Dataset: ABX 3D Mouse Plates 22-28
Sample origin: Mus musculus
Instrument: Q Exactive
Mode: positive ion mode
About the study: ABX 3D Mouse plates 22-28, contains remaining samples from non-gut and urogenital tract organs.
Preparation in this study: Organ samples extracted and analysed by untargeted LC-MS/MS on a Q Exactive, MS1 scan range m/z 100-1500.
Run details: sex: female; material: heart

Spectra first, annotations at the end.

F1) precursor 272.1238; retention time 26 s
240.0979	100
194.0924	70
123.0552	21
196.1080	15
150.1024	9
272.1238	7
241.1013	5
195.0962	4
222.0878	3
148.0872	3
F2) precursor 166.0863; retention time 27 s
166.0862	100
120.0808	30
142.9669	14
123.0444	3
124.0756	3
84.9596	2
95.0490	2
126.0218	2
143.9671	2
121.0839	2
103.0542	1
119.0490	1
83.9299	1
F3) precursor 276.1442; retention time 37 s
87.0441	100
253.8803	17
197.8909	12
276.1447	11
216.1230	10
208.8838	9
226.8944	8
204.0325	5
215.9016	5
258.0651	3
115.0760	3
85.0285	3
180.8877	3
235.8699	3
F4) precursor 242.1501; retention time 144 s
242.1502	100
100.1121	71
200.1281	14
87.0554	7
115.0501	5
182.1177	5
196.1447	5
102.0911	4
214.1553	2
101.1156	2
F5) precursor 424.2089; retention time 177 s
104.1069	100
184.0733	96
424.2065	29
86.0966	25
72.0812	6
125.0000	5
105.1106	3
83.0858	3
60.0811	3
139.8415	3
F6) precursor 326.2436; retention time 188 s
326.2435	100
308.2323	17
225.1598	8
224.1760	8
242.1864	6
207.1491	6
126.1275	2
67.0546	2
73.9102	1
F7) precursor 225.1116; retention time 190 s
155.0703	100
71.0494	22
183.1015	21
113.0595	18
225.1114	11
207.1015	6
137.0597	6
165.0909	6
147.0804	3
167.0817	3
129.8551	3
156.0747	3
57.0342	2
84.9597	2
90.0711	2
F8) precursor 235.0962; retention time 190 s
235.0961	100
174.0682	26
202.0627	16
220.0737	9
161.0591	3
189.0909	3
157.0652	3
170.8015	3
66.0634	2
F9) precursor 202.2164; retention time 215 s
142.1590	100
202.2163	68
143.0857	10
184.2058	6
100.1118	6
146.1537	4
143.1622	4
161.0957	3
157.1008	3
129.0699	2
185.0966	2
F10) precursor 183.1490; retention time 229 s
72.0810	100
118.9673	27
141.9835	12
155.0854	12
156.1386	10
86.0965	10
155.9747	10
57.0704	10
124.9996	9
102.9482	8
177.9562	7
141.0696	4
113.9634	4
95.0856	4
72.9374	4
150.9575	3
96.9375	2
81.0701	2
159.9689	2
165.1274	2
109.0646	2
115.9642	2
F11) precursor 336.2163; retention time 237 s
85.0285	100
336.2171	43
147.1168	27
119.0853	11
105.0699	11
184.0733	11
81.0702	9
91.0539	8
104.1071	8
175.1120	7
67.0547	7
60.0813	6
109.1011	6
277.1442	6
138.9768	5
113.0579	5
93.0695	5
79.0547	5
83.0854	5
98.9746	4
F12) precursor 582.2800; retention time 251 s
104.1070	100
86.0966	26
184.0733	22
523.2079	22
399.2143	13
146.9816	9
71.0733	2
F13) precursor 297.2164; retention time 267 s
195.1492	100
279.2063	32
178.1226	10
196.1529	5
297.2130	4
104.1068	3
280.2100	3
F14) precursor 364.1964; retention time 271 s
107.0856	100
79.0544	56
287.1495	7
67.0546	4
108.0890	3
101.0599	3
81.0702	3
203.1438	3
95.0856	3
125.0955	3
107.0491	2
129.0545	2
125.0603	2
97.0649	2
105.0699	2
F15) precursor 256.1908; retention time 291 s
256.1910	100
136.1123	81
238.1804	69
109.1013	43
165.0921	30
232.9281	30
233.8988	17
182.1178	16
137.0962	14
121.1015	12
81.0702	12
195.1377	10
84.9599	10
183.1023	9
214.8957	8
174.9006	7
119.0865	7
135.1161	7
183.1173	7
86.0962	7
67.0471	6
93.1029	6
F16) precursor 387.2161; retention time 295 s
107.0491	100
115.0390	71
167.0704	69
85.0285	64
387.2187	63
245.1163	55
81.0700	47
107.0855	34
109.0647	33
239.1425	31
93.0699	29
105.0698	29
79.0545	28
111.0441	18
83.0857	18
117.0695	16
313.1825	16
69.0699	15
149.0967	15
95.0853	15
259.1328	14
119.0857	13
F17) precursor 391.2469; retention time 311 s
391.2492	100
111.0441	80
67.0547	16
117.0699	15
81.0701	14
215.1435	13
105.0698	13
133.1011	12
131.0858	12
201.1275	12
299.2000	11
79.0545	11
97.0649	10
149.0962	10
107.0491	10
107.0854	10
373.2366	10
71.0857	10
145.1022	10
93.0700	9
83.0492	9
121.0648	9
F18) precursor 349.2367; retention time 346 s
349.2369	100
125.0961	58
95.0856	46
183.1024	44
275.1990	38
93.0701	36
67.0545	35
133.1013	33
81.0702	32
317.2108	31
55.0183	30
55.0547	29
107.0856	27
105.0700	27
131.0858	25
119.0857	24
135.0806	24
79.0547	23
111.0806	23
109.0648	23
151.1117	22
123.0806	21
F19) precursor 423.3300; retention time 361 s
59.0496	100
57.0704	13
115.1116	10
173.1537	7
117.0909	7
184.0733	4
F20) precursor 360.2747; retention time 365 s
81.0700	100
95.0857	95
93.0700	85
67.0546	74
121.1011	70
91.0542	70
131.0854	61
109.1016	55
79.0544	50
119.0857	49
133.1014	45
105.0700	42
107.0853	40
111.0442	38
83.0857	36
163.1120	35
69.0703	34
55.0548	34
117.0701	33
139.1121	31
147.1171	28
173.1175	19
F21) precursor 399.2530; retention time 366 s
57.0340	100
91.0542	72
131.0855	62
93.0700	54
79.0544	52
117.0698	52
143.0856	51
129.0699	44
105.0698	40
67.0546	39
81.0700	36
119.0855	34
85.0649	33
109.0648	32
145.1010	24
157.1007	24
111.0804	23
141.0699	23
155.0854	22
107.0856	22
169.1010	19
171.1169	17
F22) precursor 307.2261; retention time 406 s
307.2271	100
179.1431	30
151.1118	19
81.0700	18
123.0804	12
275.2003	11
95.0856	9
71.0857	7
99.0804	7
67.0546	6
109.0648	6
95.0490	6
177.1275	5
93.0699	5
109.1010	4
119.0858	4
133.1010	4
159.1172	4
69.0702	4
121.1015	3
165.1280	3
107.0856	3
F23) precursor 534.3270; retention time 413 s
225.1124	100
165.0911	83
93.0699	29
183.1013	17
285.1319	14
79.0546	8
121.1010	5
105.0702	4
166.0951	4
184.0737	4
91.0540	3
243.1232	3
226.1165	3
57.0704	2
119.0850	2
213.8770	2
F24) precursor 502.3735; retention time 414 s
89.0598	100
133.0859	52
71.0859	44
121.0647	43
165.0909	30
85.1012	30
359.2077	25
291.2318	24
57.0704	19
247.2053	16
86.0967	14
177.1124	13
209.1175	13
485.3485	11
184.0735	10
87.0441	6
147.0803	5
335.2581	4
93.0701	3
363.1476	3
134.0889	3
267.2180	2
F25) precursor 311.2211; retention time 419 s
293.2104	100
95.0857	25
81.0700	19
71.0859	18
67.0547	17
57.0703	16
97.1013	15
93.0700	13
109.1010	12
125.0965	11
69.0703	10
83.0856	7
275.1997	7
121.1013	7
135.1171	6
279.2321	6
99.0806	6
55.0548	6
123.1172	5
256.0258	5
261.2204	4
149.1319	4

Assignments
F1 (272.1238): C11H18N3O5+; most likely C11H17N3O5 as [M+H]+. No structure assigned. Estimated probability 0.85.
Candidates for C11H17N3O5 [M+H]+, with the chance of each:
COC(C)C(NC(Cc1cnc[nH]1)C(=O)O)C(=O)O (in silico): 14%
not listed: 86%
Peaks:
123.0552 C6H7N2O+
150.1024 C8H12N3+
194.0924 C9H12N3O2+ loss of C2H6O3
196.1080 C9H14N3O2+ loss of C2H4O3
240.0979 C10H14N3O4+ loss of CH4O
272.1238 precursor
F2 (166.0863): C9H12NO2+; most likely C9H11NO2 as [M+H]+. No structure assigned. Estimated probability 0.90.
Candidates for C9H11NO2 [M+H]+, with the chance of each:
Phenylalanine, NC(Cc1ccccc1)C(=O)O: 42%
not listed: 58%
Peaks:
95.0490 C6H7O+ loss of C3H5NO
103.0542 C8H7+ loss of CH5NO2
119.0490 C8H7O+ loss of CH5NO
120.0808 C8H10N+ loss of CH2O2
123.0444 C7H7O2+ loss of C2H5N
124.0756 C7H10NO+ loss of C2H2O
166.0862 precursor
F3 (276.1442): Ion formula C12H22NO6+; adduct and structure open.
Peaks:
87.0441 C4H7O2+
216.1230 C10H18NO4+ loss of C2H4O2
276.1447 precursor
F4 (242.1501): Tentative composition C11H20N3O3+.
Peaks:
87.0554 C3H7N2O+
100.1121 C6H14N+
102.0911 C5H12NO+
115.0501 C4H7N2O2+
182.1177 C10H16NO2+ loss of CH4N2O
196.1447 C10H18N3O+ loss of CH2O2
200.1281 C10H18NO3+ loss of CH2N2
242.1502 precursor
F5 (424.2089): C18H35NO8P+; most likely C18H34NO8P as [M+H]+. No structure assigned. Likely class: Glycerophospholipids.
Peaks:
72.0812 C4H10N+
86.0966 C5H12N+
104.1069 C5H14NO+
125.0000 C2H6O4P+
184.0733 C5H15NO4P+
424.2065 precursor
F6 (326.2436): C17H32N3O3+; most likely C17H31N3O3 as [M+H]+. No structure assigned. Estimated probability 0.73.
Peaks:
67.0546 C5H7+
126.1275 C8H16N+
207.1491 C12H19N2O+
224.1760 C12H22N3O+
225.1598 C12H21N2O2+
242.1864 C12H24N3O2+ loss of C5H8O
308.2323 C17H30N3O2+ loss of H2O
326.2435 precursor
F7 (225.1116): C12H17O4+; most likely C12H16O4 as [M+H]+. No structure assigned.
Candidates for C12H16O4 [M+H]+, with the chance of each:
4-butanoyl-2,2-dimethylcyclohexane-1,3,5-trione, CCCC(=O)C1C(=O)CC(=O)C(C)(C)C1=O: 36%
3-butanoyl-6-propylpyran-2,4-dione, CCCC(=O)C1C(=O)C=C(CCC)OC1=O: 23%
2-acetyl-2-(3-oxobutyl)cyclohexane-1,3-dione, CC(=O)CCC1(C(C)=O)C(=O)CCCC1=O: 8%
not listed: 33%
Peaks:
71.0494 C4H7O+
113.0595 C6H9O2+
137.0597 C8H9O2+ loss of C4H8O2
155.0703 C8H11O3+ loss of C4H6O
165.0909 C10H13O2+ loss of C2H4O2
183.1015 C10H15O3+ loss of C2H2O
207.1015 C12H15O3+ loss of H2O
225.1114 precursor
F8 (235.0962): Ion formula C13H15O4+; adduct and structure open. Estimated probability 1.00.
Peaks:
157.0652 C11H9O+ loss of C2H6O3
161.0591 C10H9O2+ loss of C3H6O2
174.0682 C11H10O2+•
189.0909 C12H13O2+ loss of CH2O2
202.0627 C12H10O3+•
220.0737 C12H12O4+•
235.0961 precursor
F9 (202.2164): C12H28NO+; most likely C12H27NO as [M+H]+. No structure assigned.
Candidates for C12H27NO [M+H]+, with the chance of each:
4-(dibutylamino)butan-2-ol, CCCCN(CCCC)CCC(C)O (in silico): 16%
not listed: 84%
Peaks:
100.1118 C6H14N+
142.1590 C9H20N+ loss of C3H8O
146.1537 C8H20NO+ loss of C4H8
184.2058 C12H26N+ loss of H2O
202.2163 precursor
F10 (183.1490): Ion formula C10H19N2O+; adduct and structure open. Estimated probability 1.00.
Peaks:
57.0704 C4H9+
72.0810 C4H10N+
86.0965 C5H12N+ loss of C5H7NO
156.1386 C9H18NO+ loss of HCN
F11 (336.2163): Ion formula C19H30NO4+; adduct and structure open.
Peaks:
60.0813 C3H10N+
67.0547 C5H7+
79.0547 C6H7+
81.0702 C6H9+
83.0854 C6H11+
85.0285 C4H5O2+
91.0539 C7H7+
93.0695 C7H9+
104.1071 C5H14NO+
105.0699 C8H9+
109.1011 C8H13+
119.0853 C9H11+
147.1168 C11H15+
175.1120 C12H15O+
184.0733 C9H12O4+•
277.1442 C16H21O4+ loss of C3H9N
336.2171 precursor
F12 (582.2800): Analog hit: LPC O-16:1 | [M+Na]+ | delta +79.9568 | +O3S. Likely C24H50NO9PS, observed as [M+Na]+. The link is tentative.
Peaks:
86.0966 C5H12N+
104.1070 C5H14NO+
146.9816 C2H5NaO4P+
523.2079 C21H41NaO9PS+ loss of C3H9N
F13 (297.2164): Ion formula C16H29N2O3+; adduct and structure open.
Peaks:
178.1226 C11H16NO+
195.1492 C11H19N2O+
279.2063 C16H27N2O2+ loss of H2O
F14 (364.1964): C16H30NO8+; most likely C16H26O8 as [M+NH4]+. No structure assigned. Estimated probability 0.98.
Candidates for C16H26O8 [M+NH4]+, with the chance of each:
3,6,8-triacetyloxyoctyl acetate, CC(=O)OCCC(CCC(CCOC(C)=O)OC(C)=O)OC(C)=O: 20%
[6-acetyloxy-2,5-bis(acetyloxymethyl)hexyl] acetate, CC(=O)OCC(CCC(COC(C)=O)COC(C)=O)COC(C)=O: 8%
2,7,8-triacetyloxyoctyl acetate, CC(=O)OCC(CCCCC(COC(C)=O)OC(C)=O)OC(C)=O: 4%
(3,5,6-triacetyloxy-2-methylheptyl) acetate, CC(=O)OCC(C)C(CC(OC(C)=O)C(C)OC(C)=O)OC(C)=O: 4%
not listed: 64%
Peaks:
79.0544 C6H7+
107.0856 C8H11+
287.1495 C14H23O6+ loss of C2H7NO2
F15 (256.1908): Ion formula C14H26NO3+; adduct and structure open. Estimated probability 0.99.
Peaks:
81.0702 C6H9+
86.0962 C5H12N+
109.1013 C8H13+
119.0865 C9H11+
121.1015 C9H13+
135.1161 C10H15+
136.1123 C9H14N+
137.0962 C9H13O+
182.1178 C10H16NO2+ loss of C4H10O
183.1023 C10H15O3+ loss of C4H11N
195.1377 C12H19O2+ loss of C2H7NO
238.1804 C14H24NO2+ loss of H2O
256.1910 precursor
F16 (387.2161): Ion formula C23H31O5+; adduct and structure open.
Peaks:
69.0699 C5H9+
79.0545 C6H7+
81.0700 C6H9+
83.0857 C6H11+
85.0285 C4H5O2+
93.0699 C7H9+
95.0853 C7H11+
105.0698 C8H9+
107.0491 C7H7O+
107.0855 C8H11+
109.0647 C7H9O+
111.0441 C6H7O2+
115.0390 C5H7O3+
117.0695 C9H9+
119.0857 C9H11+
149.0967 C10H13O+
167.0704 C9H11O3+
239.1425 C17H19O+
245.1163 C15H17O3+
259.1328 C16H19O3+
387.2187 precursor
F17 (391.2469): Ion formula C23H35O5+; adduct and structure open. Estimated probability 0.99.
Peaks:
67.0547 C5H7+
71.0857 C5H11+
79.0545 C6H7+
81.0701 C6H9+
83.0492 C5H7O+
93.0700 C7H9+
97.0649 C6H9O+
105.0698 C8H9+
107.0491 C7H7O+
107.0854 C8H11+
111.0441 C6H7O2+
117.0699 C9H9+
121.0648 C8H9O+
131.0858 C10H11+
133.1011 C10H13+
145.1022 C11H13+
149.0962 C10H13O+
201.1275 C14H17O+
215.1435 C15H19O+
299.2000 C20H27O2+ loss of C3H8O3
373.2366 C23H33O4+ loss of H2O
391.2492 precursor
F18 (349.2367): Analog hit: FA 18:3;O2 | [M+H-H2O]+ | delta +56.0262 | +C3H4O. Ion formula C21H33O4+. Treat the relationship as a lead only.
Peaks:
55.0183 C3H3O+
55.0547 C4H7+
67.0545 C5H7+
79.0547 C6H7+
81.0702 C6H9+
93.0701 C7H9+
95.0856 C7H11+
105.0700 C8H9+
107.0856 C8H11+
109.0648 C7H9O+
111.0806 C7H11O+
119.0857 C9H11+
123.0806 C8H11O+
125.0961 C8H13O+
131.0858 C10H11+
133.1013 C10H13+
135.0806 C9H11O+
151.1117 C10H15O+
349.2369 precursor
F19 (423.3300): Ion formula C22H47O7+; adduct and structure open. Estimated probability 0.99.
Candidates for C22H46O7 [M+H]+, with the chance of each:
CCCCOCC(C)OCC(C)OCC(C)OCC(C)OCC(C)OCC(C)O: 23%
CCCCOC(C)COC(C)COC(C)COC(C)COC(C)COC(C)CO: 6%
CC(C)COC(C)COC(C)COC(C)COC(C)COC(C)COC(C)CO: 5%
not listed: 66%
Peaks:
57.0704 C4H9+
59.0496 C3H7O+
115.1116 C7H15O+
117.0909 C6H13O2+
173.1537 C10H21O2+
F20 (360.2747): C19H38NO5+; most likely C19H34O5 as [M+NH4]+. No structure assigned. Likely class: Fatty Acyls.
Peaks:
55.0548 C4H7+
67.0546 C5H7+
69.0703 C5H9+
79.0544 C6H7+
81.0700 C6H9+
83.0857 C6H11+
91.0542 C7H7+
93.0700 C7H9+
95.0857 C7H11+
105.0700 C8H9+
107.0853 C8H11+
109.1016 C8H13+
111.0442 C6H7O2+
117.0701 C9H9+
119.0857 C9H11+
121.1011 C9H13+
131.0854 C10H11+
133.1014 C10H13+
139.1121 C9H15O+
147.1171 C11H15+
163.1120 C11H15O+
173.1175 C9H17O3+
F21 (399.2530): Ion formula C25H35O4+; adduct and structure open.
Peaks:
57.0340 C3H5O+
67.0546 C5H7+
79.0544 C6H7+
81.0700 C6H9+
85.0649 C5H9O+
91.0542 C7H7+
93.0700 C7H9+
105.0698 C8H9+
107.0856 C8H11+
109.0648 C7H9O+
111.0804 C7H11O+
117.0698 C9H9+
119.0855 C9H11+
129.0699 C10H9+
131.0855 C10H11+
141.0699 C11H9+
143.0856 C11H11+
145.1010 C11H13+
155.0854 C12H11+
157.1007 C12H13+
169.1010 C13H13+
171.1169 C13H15+
F22 (307.2261): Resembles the [M+H-H2O]+ spectrum of FA 18:3;O (m/z 277.2162); the precursor differs by +CH2O. Ion formula C19H31O3+. The link is tentative.
Peaks:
67.0546 C5H7+
69.0702 C5H9+
71.0857 C5H11+
81.0700 C6H9+
93.0699 C7H9+
95.0490 C6H7O+
95.0856 C7H11+
99.0804 C6H11O+
107.0856 C8H11+
109.0648 C7H9O+
109.1010 C8H13+
119.0858 C9H11+
121.1015 C9H13+
123.0804 C8H11O+
133.1010 C10H13+
151.1118 C10H15O+
159.1172 C12H15+
165.1280 C11H17O+
177.1275 C12H17O+
179.1431 C12H19O+
307.2271 precursor
F23 (534.3270): C26H48NO10+; most likely C26H44O10 as [M+NH4]+. No structure assigned. Estimated probability 0.93.
Peaks:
79.0546 C6H7+
93.0699 C7H9+
121.1010 C9H13+
165.0911 C10H13O2+
183.1013 C10H15O3+
225.1124 C12H17O4+
285.1319 C14H21O6+
F24 (502.3735): Ion formula C27H52NO7+; adduct and structure open. Estimated probability 1.00.
Peaks:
57.0704 C4H9+
71.0859 C5H11+
85.1012 C6H13+
87.0441 C4H7O2+
121.0647 C8H9O+
147.0803 C10H11O+
165.0909 C10H13O2+
209.1175 C12H17O3+
247.2053 C17H27O+
359.2077 C18H31O7+
485.3485 C27H49O7+ loss of NH3
F25 (311.2211): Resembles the [M+H-H2O]+ spectrum of 8-hydroxy-8-(3-octyloxiran-2-yl)octanoic acid (CCCCCCCCC1OC1C(O)CCCCCCC(=O)O, m/z 297.2424); the precursor differs by +O -H2. Ion formula C18H31O4+. The link is tentative.
Peaks:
55.0548 C4H7+
57.0703 C4H9+
67.0547 C5H7+
69.0703 C5H9+
71.0859 C5H11+
81.0700 C6H9+
83.0856 C6H11+
93.0700 C7H9+
95.0857 C7H11+
97.1013 C7H13+
99.0806 C6H11O+
109.1010 C8H13+
121.1013 C9H13+
123.1172 C9H15+
125.0965 C8H13O+
135.1171 C10H15+
149.1319 C11H17+
275.1997 C18H27O2+ loss of 2 H2O
293.2104 C18H29O3+ loss of H2O
